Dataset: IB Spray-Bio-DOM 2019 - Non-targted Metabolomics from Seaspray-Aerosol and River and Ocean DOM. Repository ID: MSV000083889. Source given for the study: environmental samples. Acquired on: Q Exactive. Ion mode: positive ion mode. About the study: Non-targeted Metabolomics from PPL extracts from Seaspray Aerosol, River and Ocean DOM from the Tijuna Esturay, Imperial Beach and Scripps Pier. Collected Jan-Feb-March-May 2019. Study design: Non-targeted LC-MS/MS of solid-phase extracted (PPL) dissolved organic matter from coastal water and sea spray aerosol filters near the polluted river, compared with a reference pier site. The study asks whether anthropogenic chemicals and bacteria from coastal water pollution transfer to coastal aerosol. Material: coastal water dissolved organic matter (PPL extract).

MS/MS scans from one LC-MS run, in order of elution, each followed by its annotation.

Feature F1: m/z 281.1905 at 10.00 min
105.070/38[C8H9+]  119.086/60[C9H11+]  131.086/24[C10H11+]  133.101/35[C10H13+]  143.086/44[C11H11+]  157.101/38[C12H13+]  159.081/31[C11H11O+]  171.117/49[C13H15+]  197.133/33[C15H17+ loss of C5H8O]  281.191/100[precursor]
Call: The ion is C20H25O+. Estimated probability 1.00.

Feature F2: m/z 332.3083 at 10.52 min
91.056/5  136.112/6  186.222/3[C12H28N+]  291.230/10  296.332/55[C20H42N+ loss of HCl]  332.308/100[precursor]
Call: The ion is C20H43ClN+. Estimated probability 0.98.

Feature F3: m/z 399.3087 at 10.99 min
85.101/13[C6H13+]  117.055/100[C5H9O3+]  118.058/29  121.065/6[C8H9O+]  149.096/9[C10H13O+]  177.091/8  178.095/7  199.073/10  255.123/17  256.127/24
Call: Ion C21H44NaO5+, likely [M+Na]+ of C21H44O5; structure open. This ion alone may not settle the call. Estimated probability 0.91.

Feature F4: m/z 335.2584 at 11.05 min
81.070/7[C6H9+]  95.086/7[C7H11+]  107.086/7[C8H11+]  109.101/10[C8H13+]  121.101/7[C9H13+]  135.117/9[C10H15+]  147.117/6[C11H15+]  163.112/8[C11H15O+]  275.238/26[C19H31O+ loss of C2H4O2]  303.233/100[C20H31O2+ loss of CH4O]
Call: Ion C21H35O3+, likely [M+H]+ of C21H34O3; structure open. Estimated probability 0.90.

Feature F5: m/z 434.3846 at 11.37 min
83.086/7[C6H11+]  85.101/19[C6H13+]  89.060/100  97.101/9[C7H13+]  107.070/11[C4H11O3+]  133.086/43  151.097/9[C6H15O4+]  177.113/13  195.123/50[C8H19O5+]  391.342/43[C22H47O5+ loss of C2H5N]
Call: The ion is C24H52NO5+. Estimated probability 0.99.

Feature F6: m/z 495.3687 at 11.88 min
81.070/29[C6H9+]  95.086/33[C7H11+]  303.268/58[C21H35O+]  361.273/35[C23H37O3+]  363.290/100[C23H39O3+]  385.312/23[C26H41O2+]  399.326/32[C27H43O2+ loss of C2H8O4]  427.321/22[C28H43O3+ loss of CH8O3]  445.331/34[C28H45O4+ loss of CH6O2]  477.358/32[C29H49O5+ loss of H2O]
Call: The ion is C29H51O6+. Estimated probability 0.98.

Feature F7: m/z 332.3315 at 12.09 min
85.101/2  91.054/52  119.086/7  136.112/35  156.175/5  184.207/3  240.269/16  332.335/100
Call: No annotation.

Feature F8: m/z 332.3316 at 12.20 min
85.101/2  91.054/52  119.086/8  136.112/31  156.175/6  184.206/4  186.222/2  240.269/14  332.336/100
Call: No confident match or formula.

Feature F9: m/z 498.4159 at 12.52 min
76.040/100[C2H6NO2+]  83.086/16[C6H11+]  97.101/16[C7H13+]  109.101/18[C8H13+]  121.101/18[C9H13+]  135.117/15[C10H15+]  191.180/24[C14H23+]  209.190/37[C14H25O+]  284.223/77[C16H30NO3+]  302.233/27[C16H32NO4+]
Call: The ion is C29H56NO5+. Estimated probability 1.00.

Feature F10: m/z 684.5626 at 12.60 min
85.101/20[C6H13+]  87.044/5[C4H7O2+]  89.060/100  97.101/8[C7H13+]  117.092/8[C6H13O2+]  130.087/6  133.086/56  177.112/18  341.342/6[C22H45O2+]  684.565/7[precursor]
Call: The ion is C36H78NO10+. Likely class: Organooxygen compounds. Estimated probability 0.99.

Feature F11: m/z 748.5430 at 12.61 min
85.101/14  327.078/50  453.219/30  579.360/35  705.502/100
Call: No confident match or formula.

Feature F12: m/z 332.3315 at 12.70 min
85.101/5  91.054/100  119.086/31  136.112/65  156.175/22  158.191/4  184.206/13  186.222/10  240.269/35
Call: No annotation.

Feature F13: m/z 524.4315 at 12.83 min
76.040/100[C2H6NO2+]  81.070/11[C6H9+]  83.086/13[C6H11+]  95.086/13[C7H11+]  109.101/17[C8H13+]  121.101/20[C9H13+]  135.117/18[C10H15+]  209.190/20[C14H25O+]  284.223/45[C16H30NO3+]  298.238/47[C17H32NO3+]
Call: The ion is C31H58NO5+. Estimated probability 1.00.

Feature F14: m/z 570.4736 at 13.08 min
76.040/100[C2H6NO2+]  81.070/12[C6H9+]  83.086/12[C6H11+]  95.086/12[C7H11+]  109.101/11[C8H13+]  121.102/12[C9H13+]  135.117/12[C10H15+]  298.238/35[C17H32NO3+]  312.254/74[C18H34NO3+]  330.264/20[C18H36NO4+]
Call: Ion formula probably C33H64NO6+. Estimated probability 0.80.
